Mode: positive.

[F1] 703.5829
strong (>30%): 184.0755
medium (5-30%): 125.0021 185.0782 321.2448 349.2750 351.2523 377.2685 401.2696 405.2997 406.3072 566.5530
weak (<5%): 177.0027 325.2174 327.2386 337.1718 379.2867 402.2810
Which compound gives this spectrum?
No annotation. tR 710 s.

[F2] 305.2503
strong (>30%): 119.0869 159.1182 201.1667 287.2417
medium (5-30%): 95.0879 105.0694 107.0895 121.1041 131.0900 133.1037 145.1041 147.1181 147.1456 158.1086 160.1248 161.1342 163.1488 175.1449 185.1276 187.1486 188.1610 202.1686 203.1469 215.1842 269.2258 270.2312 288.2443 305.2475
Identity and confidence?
The ion is C20H33O2+. (p = 0.92). tR 648 s.
Peaks: 105.0694: C8H9+ | 119.0869: C9H11+ | 147.1181: C11H15+ | 159.1182: C12H15+ | 161.1342: C12H17+ | 163.1488: C12H19+ | 187.1486: C14H19+ | 201.1667: C15H21+ | 269.2258: C20H29+ (2 H2O lost) | 305.2475: C20H33O2+ (precursor)

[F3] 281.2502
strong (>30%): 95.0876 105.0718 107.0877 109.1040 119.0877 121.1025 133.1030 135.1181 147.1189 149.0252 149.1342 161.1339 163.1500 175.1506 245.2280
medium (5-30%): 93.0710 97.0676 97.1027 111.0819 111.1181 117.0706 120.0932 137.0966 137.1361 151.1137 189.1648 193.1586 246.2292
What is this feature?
The ion is C18H33O2+. (p = 1.00). tR 714 s.
Peaks: 93.0710: C7H9+ | 95.0876: C7H11+ | 97.1027: C7H13+ | 105.0718: C8H9+ | 107.0877: C8H11+ | 111.0819: C7H11O+ | 111.1181: C8H15+ | 117.0706: C9H9+ | 119.0877: C9H11+ | 121.1025: C9H13+ | 133.1030: C10H13+ | 135.1181: C10H15+ | 137.0966: C9H13O+ | 147.1189: C11H15+ | 149.1342: C11H17+ | 151.1137: C10H15O+ | 163.1500: C12H19+ | 193.1586: C13H21O+ (C5H12O lost) | 245.2280: C18H29+ (2 H2O lost)

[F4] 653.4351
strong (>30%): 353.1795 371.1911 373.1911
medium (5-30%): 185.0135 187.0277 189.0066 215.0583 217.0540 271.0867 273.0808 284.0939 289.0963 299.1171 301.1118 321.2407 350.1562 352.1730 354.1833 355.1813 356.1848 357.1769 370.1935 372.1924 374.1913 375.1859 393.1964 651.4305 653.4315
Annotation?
No annotation. tR 647 s.

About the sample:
Organism or sample type: Homo sapiens
MS platform: maXis
Study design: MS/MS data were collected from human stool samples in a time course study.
Material: stool
Method: maXis instrument, MS/MS
Title: Human Stool Study from Human Stool
MassIVE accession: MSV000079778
